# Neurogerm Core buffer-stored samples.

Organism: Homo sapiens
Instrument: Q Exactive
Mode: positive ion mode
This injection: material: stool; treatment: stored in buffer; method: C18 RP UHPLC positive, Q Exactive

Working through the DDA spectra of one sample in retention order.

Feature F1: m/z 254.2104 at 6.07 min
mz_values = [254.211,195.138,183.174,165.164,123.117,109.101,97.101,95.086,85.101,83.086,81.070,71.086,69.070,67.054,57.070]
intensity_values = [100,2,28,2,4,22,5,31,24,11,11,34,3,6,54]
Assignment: Composition C15H28NO2+; not identified further. Estimated probability 1.00.
Peak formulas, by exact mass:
- 254.211 = C15H28NO2+ precursor
- 183.174 = C12H23O+ loss of C3H5NO
- 123.117 = C9H15+
- 109.101 = C8H13+
- 97.101 = C7H13+
- 95.086 = C7H11+
- 85.101 = C6H13+
- 83.086 = C6H11+
- 81.070 = C6H9+
- 71.086 = C5H11+
- 69.070 = C5H9+
- 67.054 = C5H7+
- 57.070 = C4H9+

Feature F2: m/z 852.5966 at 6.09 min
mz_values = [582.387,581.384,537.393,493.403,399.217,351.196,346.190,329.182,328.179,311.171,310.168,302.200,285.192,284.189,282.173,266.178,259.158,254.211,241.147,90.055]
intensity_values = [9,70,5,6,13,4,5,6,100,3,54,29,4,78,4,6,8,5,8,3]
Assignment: No confident match or formula.

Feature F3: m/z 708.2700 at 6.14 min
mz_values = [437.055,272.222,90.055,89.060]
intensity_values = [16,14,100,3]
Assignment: Unassigned.

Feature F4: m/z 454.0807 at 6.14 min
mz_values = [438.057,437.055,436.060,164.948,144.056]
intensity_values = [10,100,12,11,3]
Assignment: Not annotated.

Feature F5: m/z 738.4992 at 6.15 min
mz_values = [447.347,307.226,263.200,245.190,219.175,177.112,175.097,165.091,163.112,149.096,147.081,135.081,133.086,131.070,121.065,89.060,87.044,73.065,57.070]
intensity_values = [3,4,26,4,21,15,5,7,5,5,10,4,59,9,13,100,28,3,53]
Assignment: Ion C37H72NO13+, likely [M+NH4]+ of C37H68O13; structure open. Estimated probability 0.96.
Peak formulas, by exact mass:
- 307.226 = C19H31O3+
- 263.200 = C17H27O2+
- 219.175 = C15H23O+
- 177.112 = C8H17O4+
- 175.097 = C8H15O4+
- 165.091 = C10H13O2+
- 163.112 = C11H15O+
- 149.096 = C10H13O+
- 147.081 = C10H11O+
- 135.081 = C9H11O+
- 133.086 = C6H13O3+
- 131.070 = C6H11O3+
- 121.065 = C8H9O+
- 89.060 = C4H9O2+
- 87.044 = C4H7O2+
- 57.070 = C4H9+

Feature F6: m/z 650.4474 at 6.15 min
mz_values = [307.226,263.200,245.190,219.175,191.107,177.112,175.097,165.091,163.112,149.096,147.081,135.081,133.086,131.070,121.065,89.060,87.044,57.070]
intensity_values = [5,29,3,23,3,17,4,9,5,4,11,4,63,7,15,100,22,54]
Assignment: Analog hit: Nonoxynol-9 | CCCCCCCCCc1ccc(OCCOCCOCCOCCOCCOCCOCCOCCOCCO)cc1 | [M+NH4]+ | delta +15.9949 | +O. (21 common, 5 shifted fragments) So [M+NH4]+ of C33H60O11. Likely change: an extra oxygen (hydroxylated or oxidized form). The link is tentative.
Peak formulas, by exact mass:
- 307.226 = C19H31O3+
- 263.200 = C17H27O2+
- 191.107 = C12H15O2+
- 177.112 = C8H17O4+
- 175.097 = C8H15O4+
- 165.091 = C10H13O2+
- 163.112 = C11H15O+
- 149.096 = C10H13O+
- 147.081 = C10H11O+
- 135.081 = C9H11O+
- 133.086 = C6H13O3+
- 131.070 = C6H11O3+
- 121.065 = C8H9O+
- 89.060 = C4H9O2+
- 87.044 = C4H7O2+
- 57.070 = C4H9+

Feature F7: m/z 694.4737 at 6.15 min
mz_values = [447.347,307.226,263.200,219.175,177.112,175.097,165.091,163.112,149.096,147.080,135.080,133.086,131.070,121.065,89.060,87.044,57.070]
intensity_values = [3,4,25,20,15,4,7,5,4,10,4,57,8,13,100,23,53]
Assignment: Ion C35H68NO12+, likely [M+NH4]+ of C35H64O12; structure open. Estimated probability 0.97.
Peak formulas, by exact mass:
- 263.200 = C17H27O2+
- 219.175 = C15H23O+
- 177.112 = C8H17O4+
- 165.091 = C10H13O2+
- 163.112 = C11H15O+
- 147.080 = C10H11O+
- 135.080 = C9H11O+
- 133.086 = C6H13O3+
- 131.070 = C6H11O3+
- 121.065 = C8H9O+
- 89.060 = C4H9O2+
- 87.044 = C4H7O2+
- 57.070 = C4H9+

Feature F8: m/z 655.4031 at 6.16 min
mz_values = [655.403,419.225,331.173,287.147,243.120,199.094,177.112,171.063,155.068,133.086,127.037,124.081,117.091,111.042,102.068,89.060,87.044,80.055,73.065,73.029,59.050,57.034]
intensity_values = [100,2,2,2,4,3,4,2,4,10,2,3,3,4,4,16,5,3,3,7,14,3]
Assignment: Ion C33H60NaO11+, likely [M+Na]+ of C33H60O11; structure open. This ion alone may not settle the call. Estimated probability 0.90.
Peak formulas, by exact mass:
- 655.403 = C33H60NaO11+ precursor
- 419.225 = C18H36NaO9+
- 331.173 = C14H28NaO7+
- 287.147 = C12H24NaO6+
- 243.120 = C10H20NaO5+
- 199.094 = C8H16NaO4+
- 177.112 = C8H17O4+
- 171.063 = C6H12NaO4+
- 155.068 = C6H12NaO3+
- 133.086 = C6H13O3+
- 127.037 = C4H8NaO3+
- 117.091 = C6H13O2+
- 111.042 = C4H8NaO2+
- 89.060 = C4H9O2+
- 87.044 = C4H7O2+
- 73.065 = C4H9O+
- 73.029 = C3H5O2+
- 59.050 = C3H7O+
- 57.034 = C3H5O+

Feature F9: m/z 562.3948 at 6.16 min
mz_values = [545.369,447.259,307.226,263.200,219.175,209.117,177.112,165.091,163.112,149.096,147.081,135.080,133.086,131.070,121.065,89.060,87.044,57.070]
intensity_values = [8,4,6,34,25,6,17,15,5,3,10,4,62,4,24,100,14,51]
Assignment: Ion C29H56NO9+, likely [M+NH4]+ of C29H52O9; structure open. Likely class: Benzene and substituted derivatives. Estimated probability 0.95.
Peak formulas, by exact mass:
- 545.369 = C29H53O9+ loss of NH3
- 307.226 = C19H31O3+
- 263.200 = C17H27O2+
- 219.175 = C15H23O+
- 209.117 = C12H17O3+
- 177.112 = C8H17O4+
- 165.091 = C10H13O2+
- 163.112 = C11H15O+
- 147.081 = C10H11O+
- 133.086 = C6H13O3+
- 131.070 = C6H11O3+
- 121.065 = C8H9O+
- 89.060 = C4H9O2+
- 87.044 = C4H7O2+
- 57.070 = C4H9+

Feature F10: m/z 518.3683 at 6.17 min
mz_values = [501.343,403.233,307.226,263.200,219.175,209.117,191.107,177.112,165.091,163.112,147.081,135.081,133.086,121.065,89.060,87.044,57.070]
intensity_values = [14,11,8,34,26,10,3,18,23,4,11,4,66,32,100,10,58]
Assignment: Ion C27H52NO8+, likely [M+NH4]+ of C27H48O8; structure open. Estimated probability 0.95.
Peak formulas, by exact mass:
- 501.343 = C27H49O8+ loss of NH3
- 403.233 = C20H35O8+
- 263.200 = C17H27O2+
- 219.175 = C15H23O+
- 209.117 = C12H17O3+
- 165.091 = C10H13O2+
- 163.112 = C11H15O+
- 147.081 = C10H11O+
- 135.081 = C9H11O+
- 121.065 = C8H9O+
- 87.044 = C4H7O2+
- 57.070 = C4H9+

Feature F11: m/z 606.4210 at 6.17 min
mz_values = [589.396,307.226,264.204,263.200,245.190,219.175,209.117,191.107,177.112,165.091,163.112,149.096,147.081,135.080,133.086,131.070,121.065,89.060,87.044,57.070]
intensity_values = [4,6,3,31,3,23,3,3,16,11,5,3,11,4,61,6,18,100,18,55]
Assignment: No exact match. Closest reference: Nonoxynol-9, CCCCCCCCCc1ccc(OCCOCCOCCOCCOCCOCCOCCOCCOCCO)cc1 ([M+NH4]+ 634.4525), shifted by -28.0313 (-C2H4). 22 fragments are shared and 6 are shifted. Formula C31H56O10, [M+NH4]+. The formula is firmer than the structure.
Peak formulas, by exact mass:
- 589.396 = C31H57O10+ loss of NH3
- 307.226 = C19H31O3+
- 263.200 = C17H27O2+
- 245.190 = C17H25O+
- 219.175 = C15H23O+
- 209.117 = C12H17O3+
- 191.107 = C12H15O2+
- 177.112 = C8H17O4+
- 165.091 = C10H13O2+
- 163.112 = C11H15O+
- 149.096 = C10H13O+
- 147.081 = C10H11O+
- 135.080 = C9H11O+
- 133.086 = C6H13O3+
- 131.070 = C6H11O3+
- 121.065 = C8H9O+
- 89.060 = C4H9O2+
- 87.044 = C4H7O2+
- 57.070 = C4H9+

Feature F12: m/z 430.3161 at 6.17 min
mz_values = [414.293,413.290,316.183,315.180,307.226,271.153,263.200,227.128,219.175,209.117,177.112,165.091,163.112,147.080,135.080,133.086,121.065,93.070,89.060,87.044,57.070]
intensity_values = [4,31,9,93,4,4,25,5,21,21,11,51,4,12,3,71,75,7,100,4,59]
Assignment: Ion C23H44NO6+, likely [M+NH4]+ of C23H40O6; structure open. Estimated probability 0.98.
Peak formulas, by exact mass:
- 413.290 = C23H41O6+ loss of NH3
- 315.180 = C16H27O6+
- 227.128 = C12H19O4+
- 219.175 = C15H23O+
- 209.117 = C12H17O3+
- 165.091 = C10H13O2+
- 163.112 = C11H15O+
- 147.080 = C10H11O+
- 121.065 = C8H9O+
- 93.070 = C7H9+
- 87.044 = C4H7O2+
- 57.070 = C4H9+

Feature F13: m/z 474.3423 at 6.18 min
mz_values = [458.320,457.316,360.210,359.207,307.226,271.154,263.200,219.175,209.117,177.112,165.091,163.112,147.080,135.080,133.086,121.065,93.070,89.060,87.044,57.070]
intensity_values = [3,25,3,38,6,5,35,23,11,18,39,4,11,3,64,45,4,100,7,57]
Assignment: Ion C25H48NO7+, likely [M+NH4]+ of C25H44O7; structure open. Likely class: Benzene and substituted derivatives. Estimated probability 0.98.
Peak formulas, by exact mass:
- 457.316 = C25H45O7+ loss of NH3
- 359.207 = C18H31O7+
- 271.154 = C14H23O5+
- 219.175 = C15H23O+
- 209.117 = C12H17O3+
- 165.091 = C10H13O2+
- 163.112 = C11H15O+
- 147.080 = C10H11O+
- 121.065 = C8H9O+
- 93.070 = C7H9+
- 87.044 = C4H7O2+
- 57.070 = C4H9+

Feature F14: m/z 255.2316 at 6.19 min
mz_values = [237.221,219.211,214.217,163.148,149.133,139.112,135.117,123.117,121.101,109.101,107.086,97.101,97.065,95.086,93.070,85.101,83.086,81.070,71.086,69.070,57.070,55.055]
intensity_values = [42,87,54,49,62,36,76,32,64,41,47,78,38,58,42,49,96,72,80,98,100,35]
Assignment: Composition C16H31O2+; not identified further. Estimated probability 1.00.
Peak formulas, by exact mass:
- 237.221 = C16H29O+ loss of H2O
- 219.211 = C16H27+ loss of 2 H2O
- 139.112 = C9H15O+
- 135.117 = C10H15+
- 123.117 = C9H15+
- 121.101 = C9H13+
- 109.101 = C8H13+
- 107.086 = C8H11+
- 97.101 = C7H13+
- 97.065 = C6H9O+
- 95.086 = C7H11+
- 93.070 = C7H9+
- 85.101 = C6H13+
- 83.086 = C6H11+
- 81.070 = C6H9+
- 71.086 = C5H11+
- 69.070 = C5H9+
- 57.070 = C4H9+
- 55.055 = C4H7+

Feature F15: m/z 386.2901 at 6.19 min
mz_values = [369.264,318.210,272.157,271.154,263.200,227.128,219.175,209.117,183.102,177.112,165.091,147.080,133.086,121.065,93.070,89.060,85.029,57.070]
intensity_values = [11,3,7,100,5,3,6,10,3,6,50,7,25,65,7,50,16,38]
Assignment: Composition C21H40NO5+; not identified further. Estimated probability 1.00.
Peak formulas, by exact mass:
- 369.264 = C21H37O5+ loss of NH3
- 271.154 = C14H23O5+
- 209.117 = C12H17O3+
- 165.091 = C10H13O2+
- 147.080 = C10H11O+
- 121.065 = C8H9O+
- 93.070 = C7H9+
- 85.029 = C4H5O2+
- 57.070 = C4H9+

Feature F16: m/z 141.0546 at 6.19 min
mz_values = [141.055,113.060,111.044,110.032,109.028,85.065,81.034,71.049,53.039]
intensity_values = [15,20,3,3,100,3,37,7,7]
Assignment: Composition C7H9O3+; not identified further. Possibly formed in the source. Estimated probability 1.00.
Peak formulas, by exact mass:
- 141.055 = C7H9O3+ precursor
- 113.060 = C6H9O2+ loss of CO
- 109.028 = C6H5O2+ loss of CH4O
- 81.034 = C5H5O+ loss of C2H4O2
- 71.049 = C4H7O+ loss of C3H2O2
- 53.039 = C4H5+ loss of C3H4O3

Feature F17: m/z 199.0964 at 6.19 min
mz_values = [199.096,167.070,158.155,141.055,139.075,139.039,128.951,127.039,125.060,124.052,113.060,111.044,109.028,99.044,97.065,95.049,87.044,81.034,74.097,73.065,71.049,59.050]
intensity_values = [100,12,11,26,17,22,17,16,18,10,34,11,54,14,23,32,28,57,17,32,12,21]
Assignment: Composition C10H15O4+; not identified further. Estimated probability 0.99.
Peak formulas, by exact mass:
- 199.096 = C10H15O4+ precursor
- 167.070 = C9H11O3+ loss of CH4O
- 141.055 = C7H9O3+ loss of C3H6O
- 139.075 = C8H11O2+ loss of C2H4O2
- 139.039 = C7H7O3+ loss of C3H8O
- 127.039 = C6H7O3+ loss of C4H8O
- 125.060 = C7H9O2+ loss of C3H6O2
- 124.052 = C7H8O2+•
- 113.060 = C6H9O2+ loss of C4H6O2
- 111.044 = C6H7O2+ loss of C4H8O2
- 109.028 = C6H5O2+ loss of C4H10O2
- 99.044 = C5H7O2+
- 97.065 = C6H9O+
- 95.049 = C6H7O+
- 87.044 = C4H7O2+
- 81.034 = C5H5O+
- 73.065 = C4H9O+
- 71.049 = C4H7O+
- 59.050 = C3H7O+

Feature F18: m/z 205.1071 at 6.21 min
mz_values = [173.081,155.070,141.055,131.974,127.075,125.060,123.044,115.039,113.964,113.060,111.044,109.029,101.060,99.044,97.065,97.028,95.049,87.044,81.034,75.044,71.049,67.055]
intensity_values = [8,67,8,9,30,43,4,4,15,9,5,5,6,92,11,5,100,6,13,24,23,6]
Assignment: Composition C9H17O5+; not identified further. Estimated probability 0.99.
Peak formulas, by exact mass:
- 173.081 = C8H13O4+ loss of CH4O
- 155.070 = C8H11O3+ loss of CH6O2
- 141.055 = C7H9O3+ loss of C2H8O2
- 127.075 = C7H11O2+ loss of C2H6O3
- 125.060 = C7H9O2+ loss of C2H8O3
- 115.039 = C5H7O3+ loss of C4H10O2
- 113.060 = C6H9O2+ loss of C3H8O3
- 111.044 = C6H7O2+ loss of C3H10O3
- 109.029 = C6H5O2+ loss of C3H12O3
- 101.060 = C5H9O2+
- 99.044 = C5H7O2+
- 97.065 = C6H9O+
- 97.028 = C5H5O2+
- 95.049 = C6H7O+
- 87.044 = C4H7O2+
- 81.034 = C5H5O+
- 75.044 = C3H7O2+
- 71.049 = C4H7O+
- 67.055 = C5H7+

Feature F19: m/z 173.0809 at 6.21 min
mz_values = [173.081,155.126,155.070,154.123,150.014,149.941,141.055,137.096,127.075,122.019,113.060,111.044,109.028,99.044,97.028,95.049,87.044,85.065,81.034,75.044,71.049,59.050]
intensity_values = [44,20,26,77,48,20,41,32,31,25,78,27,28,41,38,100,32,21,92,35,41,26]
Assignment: Composition C8H13O4+; not identified further. Estimated probability 1.00.
Peak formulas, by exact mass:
- 173.081 = C8H13O4+ precursor
- 155.070 = C8H11O3+ loss of H2O
- 141.055 = C7H9O3+ loss of CH4O
- 127.075 = C7H11O2+ loss of CH2O2
- 113.060 = C6H9O2+ loss of C2H4O2
- 111.044 = C6H7O2+ loss of C2H6O2
- 109.028 = C6H5O2+ loss of C2H8O2
- 99.044 = C5H7O2+ loss of C3H6O2
- 97.028 = C5H5O2+ loss of C3H8O2
- 95.049 = C6H7O+ loss of C2H6O3
- 87.044 = C4H7O2+ loss of C4H6O2
- 85.065 = C5H9O+ loss of C3H4O3
- 81.034 = C5H5O+ loss of C3H8O3
- 75.044 = C3H7O2+ loss of C5H6O2
- 71.049 = C4H7O+
- 59.050 = C3H7O+

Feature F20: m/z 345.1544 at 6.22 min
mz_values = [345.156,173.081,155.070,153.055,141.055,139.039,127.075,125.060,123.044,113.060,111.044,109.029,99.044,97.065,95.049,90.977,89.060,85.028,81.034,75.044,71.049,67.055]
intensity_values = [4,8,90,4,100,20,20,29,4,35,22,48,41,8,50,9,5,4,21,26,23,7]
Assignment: Composition C16H25O8+; not identified further. Estimated probability 0.93.
Peak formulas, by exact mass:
- 345.156 = C16H25O8+ precursor
- 173.081 = C8H13O4+
- 155.070 = C8H11O3+
- 153.055 = C8H9O3+
- 141.055 = C7H9O3+
- 139.039 = C7H7O3+
- 127.075 = C7H11O2+
- 125.060 = C7H9O2+
- 123.044 = C7H7O2+
- 113.060 = C6H9O2+
- 111.044 = C6H7O2+
- 109.029 = C6H5O2+
- 99.044 = C5H7O2+
- 97.065 = C6H9O+
- 95.049 = C6H7O+
- 89.060 = C4H9O2+
- 85.028 = C4H5O2+
- 81.034 = C5H5O+
- 75.044 = C3H7O2+
- 71.049 = C4H7O+
- 67.055 = C5H7+

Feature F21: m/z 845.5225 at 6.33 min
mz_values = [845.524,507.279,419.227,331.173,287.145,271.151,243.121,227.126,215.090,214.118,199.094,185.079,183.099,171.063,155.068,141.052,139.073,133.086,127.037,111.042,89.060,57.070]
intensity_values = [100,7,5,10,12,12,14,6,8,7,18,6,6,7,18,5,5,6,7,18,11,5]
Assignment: Ion C42H78NaO15+, likely [M+Na]+ of C42H78O15; structure open. Estimated probability 0.95.
Peak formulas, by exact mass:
- 845.524 = C42H78NaO15+ precursor
- 331.173 = C14H28NaO7+
- 287.145 = C12H24NaO6+
- 271.151 = C12H24NaO5+
- 243.121 = C10H20NaO5+
- 227.126 = C10H20NaO4+
- 215.090 = C8H16NaO5+
- 199.094 = C8H16NaO4+
- 185.079 = C7H14NaO4+
- 183.099 = C8H16NaO3+
- 171.063 = C6H12NaO4+
- 155.068 = C6H12NaO3+
- 141.052 = C5H10NaO3+
- 139.073 = C6H12NaO2+
- 133.086 = C6H13O3+
- 127.037 = C4H8NaO3+
- 111.042 = C4H8NaO2+
- 89.060 = C4H9O2+
- 57.070 = C4H9+
Possible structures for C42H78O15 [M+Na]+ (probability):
- 0.41 Triton X-100.14, CC(C)(C)CC(C)(C)c1ccc(OCCOCCOCCOCCOCCOCCOCCOCCOCCOCCOCCOCCOCCOCCO)cc1
- 0.16 CCCCCCCCc1ccc(OCCOCCOCCOCCOCCOCCOCCOCCOCCOCCOCCOCCOCCOCCO)cc1
- 0.43 other

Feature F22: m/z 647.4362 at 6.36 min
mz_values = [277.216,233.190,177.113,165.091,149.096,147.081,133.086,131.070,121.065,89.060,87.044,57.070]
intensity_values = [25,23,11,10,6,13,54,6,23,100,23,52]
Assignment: Composition C34H63O11+; not identified further. Likely class: Benzene and substituted derivatives. Estimated probability 0.93.
Peak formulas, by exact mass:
- 277.216 = C18H29O2+
- 233.190 = C16H25O+
- 177.113 = C8H17O4+
- 165.091 = C10H13O2+
- 149.096 = C10H13O+
- 147.081 = C10H11O+
- 133.086 = C6H13O3+
- 131.070 = C6H11O3+
- 121.065 = C8H9O+
- 89.060 = C4H9O2+
- 87.044 = C4H7O2+
- 57.070 = C4H9+

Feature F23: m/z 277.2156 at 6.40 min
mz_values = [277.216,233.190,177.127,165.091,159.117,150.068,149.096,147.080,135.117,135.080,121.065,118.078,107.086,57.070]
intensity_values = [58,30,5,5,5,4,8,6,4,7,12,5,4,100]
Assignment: Composition C18H29O2+; not identified further. Possibly formed in the source. Estimated probability 1.00.
Peak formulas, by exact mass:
- 277.216 = C18H29O2+ precursor
- 233.190 = C16H25O+ loss of C2H4O
- 177.127 = C12H17O+
- 165.091 = C10H13O2+
- 159.117 = C12H15+
- 149.096 = C10H13O+
- 147.080 = C10H11O+
- 135.080 = C9H11O+
- 121.065 = C8H9O+
- 107.086 = C8H11+
- 57.070 = C4H9+

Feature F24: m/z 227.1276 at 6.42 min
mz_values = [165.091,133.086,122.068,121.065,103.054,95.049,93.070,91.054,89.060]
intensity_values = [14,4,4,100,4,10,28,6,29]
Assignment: Composition C12H19O4+; not identified further. Likely class: Phenol ethers. Estimated probability 1.00.
Peak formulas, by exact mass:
- 165.091 = C10H13O2+ loss of C2H6O2
- 121.065 = C8H9O+
- 103.054 = C8H7+
- 95.049 = C6H7O+
- 93.070 = C7H9+
- 91.054 = C7H7+
- 89.060 = C4H9O2+

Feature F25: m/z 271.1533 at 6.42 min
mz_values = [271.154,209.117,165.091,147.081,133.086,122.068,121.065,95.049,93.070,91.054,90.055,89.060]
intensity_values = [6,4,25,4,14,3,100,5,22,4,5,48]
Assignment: Composition C14H23O5+; not identified further. Likely class: Phenol ethers. Possibly formed in the source. Estimated probability 1.00.
Peak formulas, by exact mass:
- 271.154 = C14H23O5+ precursor
- 165.091 = C10H13O2+
- 147.081 = C10H11O+
- 133.086 = C6H13O3+
- 121.065 = C8H9O+
- 95.049 = C6H7O+
- 93.070 = C7H9+
- 91.054 = C7H7+
- 89.060 = C4H9O2+
